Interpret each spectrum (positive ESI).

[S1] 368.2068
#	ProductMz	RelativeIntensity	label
1	287.1279	3228	C17H19O4+ (loss of C2H11NO2)
2	287.1642	4270	C18H23O3+ (loss of CH7NO3)
3	305.1383	3838	C17H21O5+ (loss of C2H9NO)
4	305.1746	2859	C18H25O4+ (loss of CH5NO2)
5	315.1226	2128
6	315.1592	7393	C19H23O4+ (loss of 2 H2O + NH3)
7	333.1329	5176
8	333.1700	10000	C19H25O5+ (loss of H2O + NH3)
9	351.1430	5552
10	351.1808	4819	C19H27O6+ (loss of NH3)
Call: C19H30NO6+; most likely C19H26O6 as [M+NH4]+. No structure assigned. Confidence 0.98. RT = 369 s

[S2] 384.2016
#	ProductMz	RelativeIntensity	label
1	285.1487	3374	C18H21O3+ (loss of CH9NO4)
2	303.1227	3086	C17H19O5+ (loss of C2H11NO2)
3	303.1592	6855	C18H23O4+ (loss of CH7NO3)
4	321.1333	3711	C17H21O6+ (loss of C2H9NO)
5	321.1700	4170	C18H25O5+ (loss of CH5NO2)
6	331.1542	7026	C19H23O5+ (loss of 2 H2O + NH3)
7	349.1271	4739
8	349.1650	10000	C19H25O6+ (loss of H2O + NH3)
9	367.1376	3513
10	367.1755	6001	C19H27O7+ (loss of NH3)
Call: C19H30NO7+; most likely C19H26O7 as [M+NH4]+. No structure assigned. Confidence 0.97. RT = 370 s

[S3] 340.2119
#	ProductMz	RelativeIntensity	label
1	79.0549	2035	C6H7+
2	91.0547	3425	C7H7+
3	93.0704	2179	C7H9+
4	105.0703	2437	C8H9+
5	117.0702	2191	C9H9+
6	119.0858	2450	C9H11+
7	131.0857	3032	C10H11+
8	145.1012	2112
9	304.1909	5195	C18H26NO3+ (loss of 2 H2O)
10	322.2014	10000	C18H28NO4+ (loss of H2O)
Call: Composition C18H30NO5+; not identified further. Confidence 1.00. RT = 374 s

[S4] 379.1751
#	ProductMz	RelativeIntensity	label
1	81.0706	8979	C6H9+
2	95.0861	4962	C7H11+
3	269.1540	4119	C18H21O2+
4	297.1488	4236	C19H21O3+ (loss of CH6O4)
5	301.1437	4210	C18H21O4+ (loss of C2H6O3)
6	315.1592	7292	C19H23O4+ (loss of CH2O2 + H2O)
7	333.1702	4194	C19H25O5+ (loss of CH2O2)
8	343.1543	5015	C20H23O5+ (loss of 2 H2O)
9	361.1651	7443	C20H25O6+ (loss of H2O)
10	379.1745	10000	C20H27O7+ precursor
Call: C20H27O7+; most likely C20H26O7 as [M+H]+. No structure assigned. Confidence 0.94. RT = 374 s

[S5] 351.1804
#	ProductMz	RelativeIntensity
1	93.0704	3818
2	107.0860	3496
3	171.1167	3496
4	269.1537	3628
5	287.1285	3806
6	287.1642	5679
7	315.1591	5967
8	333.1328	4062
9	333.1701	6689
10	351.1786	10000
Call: Not annotated. RT = 375 s

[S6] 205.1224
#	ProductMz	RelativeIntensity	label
1	105.0703	581	C8H9+
2	119.0859	738	C9H11+ (loss of C4H6O2)
3	128.0623	631
4	131.0858	562	C10H11+ (loss of C3H6O2)
5	143.0856	3748	C11H11+ (loss of C2H6O2)
6	145.1013	671
7	159.1169	977	C12H15+ (loss of CH2O2)
8	161.0962	10000	C11H13O+ (loss of C2H4O)
9	187.1118	4253	C13H15O+ (loss of H2O)
10	205.1223	6567	C13H17O2+ precursor
Call: Composition C13H17O2+; not identified further. Confidence 1.00. RT = 376 s

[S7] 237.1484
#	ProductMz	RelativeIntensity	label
1	135.0806	690	C9H11O+
2	149.0963	707	C10H13O+ (loss of C4H8O2)
3	159.1169	1547	C12H15+ (loss of C2H6O3)
4	161.0961	782	C11H13O+ (loss of C3H8O2)
5	163.0754	1376	C10H11O2+ (loss of C4H10O)
6	177.1275	1085	C12H17O+ (loss of C2H4O2)
7	181.0860	721
8	191.1069	652	C12H15O2+ (loss of C2H6O)
9	219.1379	2612	C14H19O2+ (loss of H2O)
10	237.1484	10000	C14H21O3+ precursor
Call: Level 3: related to the [M+H]+ ion of parthenolide, C=C1C(=O)OC2C1CCC(C)=CCCC1(C)OC21, with -C (-12.0000 Da). That gives C14H20O3 ([M+H]+). The link is tentative. RT = 376 s

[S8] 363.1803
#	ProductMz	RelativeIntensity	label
1	105.0703	7026	C8H9+
2	119.0859	5425	C9H11+
3	145.1013	4167
4	157.1014	4646	C12H13+
5	299.1646	7090	C19H23O3+ (loss of CH2O2 + H2O)
6	317.1386	3762	C18H21O5+ (loss of C2H6O)
7	317.1753	4055	C19H25O4+ (loss of CH2O2)
8	327.1598	5781	C20H23O4+ (loss of 2 H2O)
9	345.1706	8462	C20H25O5+ (loss of H2O)
10	363.1818	10000	C20H27O6+ precursor
Call: Composition C20H27O6+; not identified further. Confidence 1.00. RT = 378 s

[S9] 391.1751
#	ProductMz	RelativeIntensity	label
1	86.0970	1572
2	107.0859	1423	C8H11+
3	109.0651	1345	C7H9O+
4	133.1014	1752
5	149.0235	10000	C8H5O3+
6	327.1592	1763	C20H23O4+ (loss of CH2O2 + H2O)
7	345.1706	1665	C20H25O5+ (loss of CH2O2)
8	355.1536	1248
9	373.1647	2288	C21H25O6+ (loss of H2O)
10	391.1746	4797	C21H27O7+ precursor
Call: Precursor ion composition C21H27O7+; no structure assigned. RT = 384 s

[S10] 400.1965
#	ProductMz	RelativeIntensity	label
1	259.1334	3057	C16H19O3+
2	273.1489	3254	C17H21O3+
3	301.1435	3892	C18H21O4+ (loss of CH9NO4)
4	305.1385	3267	C17H21O5+ (loss of C2H9NO3)
5	319.1544	6558	C18H23O5+ (loss of CH7NO3)
6	337.1649	4954	C18H25O6+ (loss of CH5NO2)
7	347.1489	6226	C19H23O6+ (loss of 2 H2O + NH3)
8	347.1859	3311
9	365.1595	10000	C19H25O7+ (loss of H2O + NH3)
10	383.1706	3950	C19H27O8+ (loss of NH3)
Call: Composition C19H30NO8+; not identified further. Confidence 1.00. RT = 384 s

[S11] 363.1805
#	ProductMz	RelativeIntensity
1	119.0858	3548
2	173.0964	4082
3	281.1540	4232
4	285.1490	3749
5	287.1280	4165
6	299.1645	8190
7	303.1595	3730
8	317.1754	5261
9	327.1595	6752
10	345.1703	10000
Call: No annotation. RT = 385 s

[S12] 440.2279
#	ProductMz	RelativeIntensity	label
1	341.1753	4827	C21H25O4+ (loss of CH9NO4)
2	359.1483	4065
3	359.1862	6001	C21H27O5+ (loss of CH7NO3)
4	369.1704	3589	C22H25O5+ (loss of H9NO3)
5	377.1586	4204
6	377.1973	3464	C21H29O6+ (loss of CH5NO2)
7	387.1810	7212	C22H27O6+ (loss of 2 H2O + NH3)
8	405.1528	6953
9	405.1924	10000	C22H29O7+ (loss of H2O + NH3)
10	423.1552	5239
Call: C22H34NO8+; most likely C22H30O8 as [M+NH4]+. No structure assigned. Confidence 0.90. RT = 385 s

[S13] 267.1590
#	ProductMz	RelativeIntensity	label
1	123.0807	715	C8H11O+
2	151.0754	10000	C9H11O2+
3	181.0861	628	C10H13O3+ (loss of C5H10O)
4	189.1275	3711	C13H17O+ (loss of C2H6O3)
5	193.0861	4614	C11H13O3+ (loss of C4H10O)
6	203.1432	624	C14H19O+ (loss of CH2O2 + H2O)
7	211.0966	2783	C11H15O4+ (loss of C4H8)
8	231.1379	745	C15H19O2+ (loss of 2 H2O)
9	249.1486	5044	C15H21O3+ (loss of H2O)
10	267.1591	5439	C15H23O4+ precursor
Call: Composition C15H23O4+; not identified further. Confidence 1.00. RT = 385 s

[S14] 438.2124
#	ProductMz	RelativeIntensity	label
1	145.1013	5606
2	174.1276	3082	C12H16N+
3	187.1121	2896	C13H15O+
4	200.1068	3418	C13H14NO+
5	339.1608	4232	C21H23O4+ (loss of CH9NO4)
6	357.1713	6606	C21H25O5+ (loss of CH7NO3)
7	375.1826	4505
8	385.1628	5710
9	403.1756	10000	C22H27O7+ (loss of H2O + NH3)
10	421.1893	7044
Call: Composition C22H32NO8+; not identified further. Confidence 1.00. RT = 386 s

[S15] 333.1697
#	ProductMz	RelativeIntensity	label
1	145.1015	2478
2	227.1432	2189	C16H19O+
3	241.1586	2456	C17H21O+ (loss of C2H4O4)
4	269.1539	3538	C18H21O2+ (loss of CH2O2 + H2O)
5	287.1289	2336	C17H19O4+ (loss of C2H6O)
6	287.1645	4417	C18H23O3+ (loss of CH2O2)
7	297.1489	2349	C19H21O3+ (loss of 2 H2O)
8	315.1237	2534
9	315.1597	5679	C19H23O4+ (loss of H2O)
10	333.1700	10000	C19H25O5+ precursor
Call: Composition C19H25O5+; not identified further. Confidence 1.00. RT = 386 s

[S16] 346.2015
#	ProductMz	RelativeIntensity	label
1	95.0861	2417	C7H11+
2	118.0502	942	C4H8NO3+
3	119.0495	354	C8H7O+
4	133.0650	403	C9H9O+
5	155.0857	336	C12H11+
6	169.1013	1429	C13H13+
7	191.1068	1141	C12H15O2+
8	211.1482	832	C16H19+
9	229.1589	5659	C16H21O+
10	346.2015	10000	C20H28NO4+ precursor
Call: Composition C20H28NO4+; not identified further. Confidence 0.99. RT = 388 s

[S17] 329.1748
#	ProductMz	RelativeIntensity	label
1	133.1013	2781
2	157.1013	6655	C12H13+
3	183.1169	4165	C14H15+
4	223.1484	6313	C17H19+
5	265.1593	5137	C19H21O+ (loss of CH2O2 + H2O)
6	269.1539	5430	C18H21O2+ (loss of C2H4O2)
7	283.1694	10000	C19H23O2+ (loss of CH2O2)
8	293.1539	2659	C20H21O2+ (loss of 2 H2O)
9	311.1645	4421	C20H23O3+ (loss of H2O)
10	329.1761	5161	C20H25O4+ precursor
Call: Composition C20H25O4+; not identified further. Confidence 1.00. RT = 388 s

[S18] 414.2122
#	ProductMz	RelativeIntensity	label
1	160.0868	3705
2	273.1485	2877	C17H21O3+
3	287.1640	3052	C18H23O3+
4	315.1591	4627	C19H23O4+ (loss of CH9NO4)
5	319.1542	3379	C18H23O5+ (loss of C2H9NO3)
6	333.1697	5715	C19H25O5+ (loss of CH7NO3)
7	351.1799	3427
8	361.1644	6854	C20H25O6+ (loss of 2 H2O + NH3)
9	379.1750	10000	C20H27O7+ (loss of H2O + NH3)
10	397.1905	3263
Call: C20H32NO8+; most likely C20H28O8 as [M+NH4]+. No structure assigned. Confidence 0.93. RT = 390 s

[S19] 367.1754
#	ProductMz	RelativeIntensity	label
1	107.0861	5903	C8H11+
2	133.1012	6113
3	157.1013	6357	C12H13+
4	243.1382	6235	C16H19O2+
5	285.1489	8101	C18H21O3+ (loss of CH6O4)
6	303.1594	10000	C18H23O4+ (loss of CH2O2 + H2O)
7	331.1542	9180	C19H23O5+ (loss of 2 H2O)
8	332.1566	7681
9	349.1644	8984	C19H25O6+ (loss of H2O)
10	350.1658	9473
Call: C19H27O7+; most likely C19H26O7 as [M+H]+. No structure assigned. Confidence 0.98. RT = 390 s

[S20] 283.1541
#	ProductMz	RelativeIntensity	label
1	97.0653	4270	C6H9O+
2	107.0859	5132	C8H11+
3	113.0602	4331	C6H9O2+
4	113.0965	5806	C7H13O+
5	155.1067	10000	C9H15O2+
6	181.0862	7334	C10H13O3+
7	205.1224	4329	C13H17O2+ (loss of C2H6O3)
8	223.1327	6826	C13H19O3+ (loss of C2H4O2)
9	247.1330	3574	C15H19O3+ (loss of 2 H2O)
10	265.1440	6025	C15H21O4+ (loss of H2O)
Call: Composition C15H23O5+; not identified further. Confidence 1.00. RT = 391 s

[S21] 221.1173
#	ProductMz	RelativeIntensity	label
1	83.0498	1368	C5H7O+
2	85.0290	3660	C4H5O2+
3	111.1171	805
4	133.1013	574
5	137.0962	2539	C9H13O+ (loss of C4H4O2)
6	161.0961	10000	C11H13O+ (loss of C2H4O2)
7	163.0754	1514	C10H11O2+ (loss of C3H6O)
8	165.0547	5430	C9H9O3+ (loss of C4H8)
9	203.1066	4661	C13H15O2+ (loss of H2O)
10	221.1163	1962	C13H17O3+ precursor
Call: Composition C13H17O3+; not identified further. Confidence 1.00. RT = 392 s

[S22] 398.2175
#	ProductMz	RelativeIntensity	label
1	287.1278	5610	C17H19O4+
2	299.1649	3818	C19H23O3+ (loss of CH9NO4)
3	317.1387	3730	C18H21O5+ (loss of C2H11NO2)
4	317.1753	5771	C19H25O4+ (loss of CH7NO3)
5	335.1490	4067	C18H23O6+ (loss of C2H9NO)
6	345.1703	9375	C20H25O5+ (loss of 2 H2O + NH3)
7	363.1430	6899
8	363.1812	10000	C20H27O6+ (loss of H2O + NH3)
9	381.1535	4417
10	381.1919	4260	C20H29O7+ (loss of NH3)
Call: C20H32NO7+; most likely C20H28O7 as [M+NH4]+. No structure assigned. Confidence 0.97. RT = 393 s

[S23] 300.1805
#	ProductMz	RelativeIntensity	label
1	84.0814	1757
2	155.1068	6035	C9H15O2+
3	181.0860	1947	C10H13O3+
4	205.1224	1743	C13H17O2+ (loss of C2H9NO3)
5	219.1380	1884	C14H19O2+ (loss of CH7NO3)
6	223.1328	3972	C13H19O3+ (loss of C2H7NO2)
7	225.1122	2367	C12H17O4+ (loss of C3H9NO)
8	247.1327	1814	C15H19O3+ (loss of 2 H2O + NH3)
9	265.1436	5903	C15H21O4+ (loss of H2O + NH3)
10	283.1538	10000	C15H23O5+ (loss of NH3)
Call: Composition C15H26NO5+; not identified further. Confidence 1.00. RT = 395 s

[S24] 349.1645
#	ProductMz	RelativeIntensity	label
1	225.1278	3662	C16H17O+
2	243.1380	5435	C16H19O2+
3	257.1538	5083	C17H21O2+ (loss of C2H4O4)
4	271.1334	3799	C17H19O3+ (loss of C2H6O3)
5	285.1489	7285	C18H21O3+ (loss of CH2O2 + H2O)
6	303.1594	6162	C18H23O4+ (loss of CH2O2)
7	313.1437	4465	C19H21O4+ (loss of 2 H2O)
8	331.1545	9653	C19H23O5+ (loss of H2O)
9	331.1910	4146
10	349.1645	10000	C19H25O6+ precursor
Call: Composition C19H25O6+; not identified further. Confidence 1.00. RT = 396 s

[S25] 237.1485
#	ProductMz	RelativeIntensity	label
1	121.0650	536	C8H9O+
2	135.0805	568	C9H11O+
3	137.0597	524	C8H9O2+
4	139.0754	509	C8H11O2+ (loss of C6H10O)
5	159.1169	2429	C12H15+ (loss of C2H6O3)
6	163.0753	884	C10H11O2+ (loss of C4H10O)
7	177.1274	793	C12H17O+ (loss of C2H4O2)
8	181.0859	1403	C10H13O3+ (loss of C4H8)
9	219.1378	1013	C14H19O2+ (loss of H2O)
10	237.1484	10000	C14H21O3+ precursor
Call: C14H21O3+; most likely C14H20O3 as [M+H]+. No structure assigned. Confidence 0.90. RT = 397 s

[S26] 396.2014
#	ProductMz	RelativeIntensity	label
1	269.1540	2236	C18H21O2+
2	297.1490	2651	C19H21O3+ (loss of CH9NO4)
3	301.1436	2439	C18H21O4+ (loss of C2H9NO3)
4	315.1594	5845	C19H23O4+ (loss of CH7NO3)
5	319.1546	2297	C18H23O5+ (loss of C2H7NO2)
6	333.1699	5122	C19H25O5+ (loss of CH5NO2)
7	343.1539	5488	C20H23O5+ (loss of 2 H2O + NH3)
8	361.1646	10000	C20H25O6+ (loss of H2O + NH3)
9	379.1365	2468
10	379.1758	8101	C20H27O7+ (loss of NH3)
Call: C20H30NO7+; most likely C20H26O7 as [M+NH4]+. No structure assigned. Confidence 0.96. RT = 399 s

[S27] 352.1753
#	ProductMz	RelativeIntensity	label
1	214.1590	6746	C15H20N+
2	229.1822	4155	C16H23N+•
3	231.1798	4153
4	271.1330	4115	C17H19O3+ (loss of CH7NO3)
5	289.1436	6409	C17H21O4+ (loss of CH5NO2)
6	317.1384	8024	C18H21O5+ (loss of H2O + NH3)
7	317.1747	4511
8	322.2266	3783
9	335.1487	10000	C18H23O6+ (loss of NH3)
10	335.1856	3794
Call: Composition C18H26NO6+; not identified further. Confidence 0.99. RT = 400 s

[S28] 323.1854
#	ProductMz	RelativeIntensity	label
1	151.0754	1948	C9H11O2+
2	175.1118	794	C12H15O+
3	179.0703	589	C10H11O3+
4	189.1274	838	C13H17O+
5	207.1380	936	C13H19O2+
6	217.1225	907	C14H17O2+
7	235.1329	10000	C14H19O3+ (loss of C4H8O2)
8	305.1382	665
9	305.1745	1174	C18H25O4+ (loss of H2O)
10	323.1849	5869	C18H27O5+ precursor
Call: Composition C18H27O5+; not identified further. Confidence 1.00. RT = 401 s

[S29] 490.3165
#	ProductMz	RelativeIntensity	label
1	81.0705	452	C6H9+
2	91.0548	338
3	93.0705	723	C7H9+
4	109.0651	335
5	110.0968	9863	C7H12N+
6	150.1277	311
7	184.0732	357
8	416.3166	1091	C26H42NO3+ (loss of C2H2O3)
9	472.3061	4578	C28H42NO5+ (loss of H2O)
10	490.3169	10000	C28H44NO6+ precursor
Call: Composition C28H44NO6+; not identified further. Confidence 1.00. RT = 402 s

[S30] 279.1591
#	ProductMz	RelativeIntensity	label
1	135.0806	1875	C9H11O+
2	145.1013	1705
3	159.1168	1815	C12H15+
4	173.1326	1842	C13H17+
5	219.1378	3232	C14H19O2+ (loss of C2H4O2)
6	233.1535	1923	C15H21O2+ (loss of CH2O2)
7	243.1380	1685	C16H19O2+ (loss of 2 H2O)
8	247.1329	2250	C15H19O3+ (loss of CH4O)
9	261.1492	4062	C16H21O3+ (loss of H2O)
10	279.1599	10000	C16H23O4+ precursor
Call: C16H23O4+; most likely C16H22O4 as [M+H]+. No structure assigned. Confidence 0.88. RT = 404 s

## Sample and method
Source given for the study: environmental samples
MS platform: Q Exactive
Preparation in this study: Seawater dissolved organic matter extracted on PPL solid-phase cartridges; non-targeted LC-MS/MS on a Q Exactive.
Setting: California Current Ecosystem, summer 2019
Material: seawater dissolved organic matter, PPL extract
Extract: PPL solid-phase extraction
Project: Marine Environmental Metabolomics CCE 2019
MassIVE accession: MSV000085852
